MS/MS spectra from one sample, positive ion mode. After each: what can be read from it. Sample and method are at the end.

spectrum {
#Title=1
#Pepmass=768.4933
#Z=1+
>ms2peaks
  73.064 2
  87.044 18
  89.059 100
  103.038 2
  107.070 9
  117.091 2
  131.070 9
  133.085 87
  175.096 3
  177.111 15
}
Ion C34H74NO17+, likely [M+NH4]+ of C34H70O17; structure open. Class: Organooxygen compounds. (p = 0.90). Retention 4.6 min.
Assigned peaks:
  87.044 C4H7O2+
  89.059 C4H9O2+
  107.070 C4H11O3+
  131.070 C6H11O3+
  133.085 C6H13O3+
  177.111 C8H17O4+
Chance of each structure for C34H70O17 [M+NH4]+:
  CCC(CO)(COCCOCCOCCOCCOCCOCCOCCO)COCCOCCOCCOCCOCCOCCOCCO (in silico), p=0.07
  CCC(COCCOCCOCCOCCO)(COCCOCCOCCOCCOCCO)COCCOCCOCCOCCOCCO (in silico), p=0.04
  not listed, p=0.89

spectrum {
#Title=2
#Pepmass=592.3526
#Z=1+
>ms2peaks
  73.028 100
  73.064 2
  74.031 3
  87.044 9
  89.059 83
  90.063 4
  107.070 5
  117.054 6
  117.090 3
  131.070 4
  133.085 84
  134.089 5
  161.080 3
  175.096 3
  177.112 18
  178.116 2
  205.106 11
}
Ion C25H54NO14+, likely [M+NH4]+ of C25H50O14; structure open. Class: Carboxylic acids and derivatives. (p = 0.98). Retention 4.6 min.
Assigned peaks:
  73.028 C3H5O2+
  87.044 C4H7O2+
  89.059 C4H9O2+
  107.070 C4H11O3+
  117.054 C5H9O3+
  133.085 C6H13O3+
  177.112 C8H17O4+
  205.106 C9H17O5+
Chance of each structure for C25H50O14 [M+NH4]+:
  O=COCCOCCOCCOCCOCCOCCOCCOCCOCCOCCOCCOCCO (in silico), p=0.19
  COC(=O)COCCOCCOCCOCCOCCOCCOCCOCCOCCOCCOCCO, p=0.05
  O=C(O)CCOCCOCCOCCOCCOCCOCCOCCOCCOCCOCCOCCO, p=0.04
  not listed, p=0.72

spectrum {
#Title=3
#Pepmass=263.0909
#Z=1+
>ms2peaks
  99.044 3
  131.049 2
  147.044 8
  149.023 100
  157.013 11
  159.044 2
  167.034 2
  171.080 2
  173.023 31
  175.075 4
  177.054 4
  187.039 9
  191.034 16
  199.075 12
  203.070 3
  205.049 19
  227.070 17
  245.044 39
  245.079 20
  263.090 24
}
Composition C14H15O5+; not identified further. (p = 1.00). Retention 4.6 min.
Assigned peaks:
  147.044 C9H7O2+ loss of C5H8O3
  149.023 C8H5O3+ loss of C6H10O2
  157.013 C6H5O5+ loss of C8H10
  187.039 C11H7O3+ loss of C3H8O2
  191.034 C10H7O4+ loss of C4H8O
  199.075 C13H11O2+ loss of CH2O2 + H2O
  205.049 C11H9O4+ loss of C3H6O
  227.070 C14H11O3+ loss of 2 H2O
  245.079 C14H13O4+ loss of H2O
  263.090 C14H15O5+ (precursor)

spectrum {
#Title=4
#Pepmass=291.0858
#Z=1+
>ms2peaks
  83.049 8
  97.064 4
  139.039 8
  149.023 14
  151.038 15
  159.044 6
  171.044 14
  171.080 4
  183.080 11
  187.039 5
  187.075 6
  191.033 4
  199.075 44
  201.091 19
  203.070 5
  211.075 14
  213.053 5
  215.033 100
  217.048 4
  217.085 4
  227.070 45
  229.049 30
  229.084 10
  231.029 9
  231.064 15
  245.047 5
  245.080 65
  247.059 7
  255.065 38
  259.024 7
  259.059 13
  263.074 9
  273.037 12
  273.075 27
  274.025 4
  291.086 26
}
Ion C15H15O6+, likely [M+H]+ of C15H14O6; structure open. (p = 0.97). Retention 4.6 min.
Assigned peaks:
  83.049 C5H7O+
  97.064 C6H9O+ loss of C9H6O5
  139.039 C7H7O3+ loss of C8H8O3
  149.023 C8H5O3+ loss of C7H10O3
  151.038 C8H7O3+ loss of C7H8O3
  159.044 C10H7O2+ loss of C5H8O4
  171.044 C11H7O2+ loss of C4H8O4
  171.080 C12H11O+ loss of C3H4O5
  183.080 C13H11O+ loss of C2H4O5
  187.039 C11H7O3+ loss of C4H8O3
  187.075 C12H11O2+ loss of C3H4O4
  191.033 C10H7O4+ loss of C5H8O2
  199.075 C13H11O2+ loss of C2H4O4
  201.091 C13H13O2+ loss of C2H2O4
  203.070 C12H11O3+ loss of C3H4O3
  211.075 C14H11O2+ loss of CH4O4
  213.053 C13H9O3+ loss of C2H6O3
  215.033 C12H7O4+ loss of C3H8O2
  217.048 C12H9O4+ loss of C3H6O2
  217.085 C13H13O3+ loss of C2H2O3
  227.070 C14H11O3+ loss of CH2O2 + H2O
  229.049 C13H9O4+ loss of C2H6O2
  229.084 C14H13O3+ loss of CH2O3
  231.064 C13H11O4+ loss of C2H4O2
  245.080 C14H13O4+ loss of CH2O2
  247.059 C13H11O5+ loss of C2H4O
  255.065 C15H11O4+ loss of 2 H2O
  259.059 C14H11O5+ loss of CH4O
  273.075 C15H13O5+ loss of H2O
  291.086 C15H15O6+ (precursor)

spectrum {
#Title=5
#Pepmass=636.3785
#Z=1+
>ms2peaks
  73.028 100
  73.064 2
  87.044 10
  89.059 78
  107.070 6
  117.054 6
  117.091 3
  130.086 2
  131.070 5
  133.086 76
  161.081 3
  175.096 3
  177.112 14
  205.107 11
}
Ion C27H58NO15+, likely [M+NH4]+ of C27H54O15; structure open. Class: Carboxylic acids and derivatives. (p = 0.98). Retention 4.7 min.
Assigned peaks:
  73.028 C3H5O2+
  87.044 C4H7O2+
  89.059 C4H9O2+
  107.070 C4H11O3+
  117.054 C5H9O3+
  131.070 C6H11O3+
  133.086 C6H13O3+
  177.112 C8H17O4+
  205.107 C9H17O5+
Chance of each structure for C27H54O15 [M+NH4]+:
  O=C(O)CCOCCOCCOCCOCCOCCOCCOCCOCCOCCOCCOCCOCCO, p=0.16
  O=COCCOCCOCCOCCOCCOCCOCCOCCOCCOCCOCCOCCOCCO (in silico), p=0.11
  COC(=O)COCCOCCOCCOCCOCCOCCOCCOCCOCCOCCOCCOCCO, p=0.07
  not listed, p=0.66

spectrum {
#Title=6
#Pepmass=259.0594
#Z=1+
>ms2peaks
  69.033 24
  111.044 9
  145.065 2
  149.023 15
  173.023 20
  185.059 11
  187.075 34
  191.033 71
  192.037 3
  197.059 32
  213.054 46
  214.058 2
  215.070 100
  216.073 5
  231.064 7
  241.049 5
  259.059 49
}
Composition C14H11O5+; not identified further. (p = 1.00). Retention 4.8 min.
Assigned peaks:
  69.033 C4H5O+ loss of C10H6O4
  111.044 C6H7O2+ loss of C8H4O3
  149.023 C8H5O3+ loss of C6H6O2
  185.059 C12H9O2+ loss of C2H2O3
  187.075 C12H11O2+ loss of C2O3
  191.033 C10H7O4+ loss of C4H4O
  197.059 C13H9O2+ loss of CH2O3
  213.054 C13H9O3+ loss of CH2O2
  215.070 C13H11O3+ loss of CO2
  231.064 C13H11O4+ loss of CO
  241.049 C14H9O4+ loss of H2O
  259.059 C14H11O5+ (precursor)

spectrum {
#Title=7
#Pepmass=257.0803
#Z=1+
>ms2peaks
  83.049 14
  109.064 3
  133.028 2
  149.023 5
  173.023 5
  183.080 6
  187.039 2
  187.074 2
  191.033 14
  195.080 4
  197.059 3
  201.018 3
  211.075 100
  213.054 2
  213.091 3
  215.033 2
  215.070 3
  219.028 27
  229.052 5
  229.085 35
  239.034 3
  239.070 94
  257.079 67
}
Composition C15H13O4+; not identified further. (p = 1.00). Retention 4.9 min.
Assigned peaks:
  83.049 C5H7O+ loss of C10H6O3
  149.023 C8H5O3+ loss of C7H8O
  183.080 C13H11O+ loss of C2H2O3
  191.033 C10H7O4+ loss of C5H6
  195.080 C14H11O+ loss of CH2O3
  211.075 C14H11O2+ loss of CH2O2
  229.085 C14H13O3+ loss of CO
  239.070 C15H11O3+ loss of H2O
  257.079 C15H13O4+ (precursor)

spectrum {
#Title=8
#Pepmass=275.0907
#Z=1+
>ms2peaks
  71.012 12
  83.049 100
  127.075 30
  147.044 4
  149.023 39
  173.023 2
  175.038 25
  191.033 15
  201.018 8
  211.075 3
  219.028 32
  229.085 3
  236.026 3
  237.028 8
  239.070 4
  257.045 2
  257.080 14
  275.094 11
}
Ion C15H15O5+, likely [M+H]+ of C15H14O5; structure open. (p = 0.86). Retention 4.9 min.
Assigned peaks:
  71.012 C3H3O2+
  83.049 C5H7O+ loss of C10H8O4
  127.075 C7H11O2+ loss of C8H4O3
  149.023 C8H5O3+ loss of C7H10O2
  175.038 C10H7O3+ loss of C5H8O2
  191.033 C10H7O4+ loss of C5H8O
  219.028 C11H7O5+ loss of C4H8
  239.070 C15H11O3+ loss of 2 H2O
  257.080 C15H13O4+ loss of H2O
  275.094 C15H15O5+ (precursor)

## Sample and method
Source given for the study: environmental samples
Acquired on: LTQ Orbitrap Elite
Run details: material: sea spray aerosol on filter
Dataset: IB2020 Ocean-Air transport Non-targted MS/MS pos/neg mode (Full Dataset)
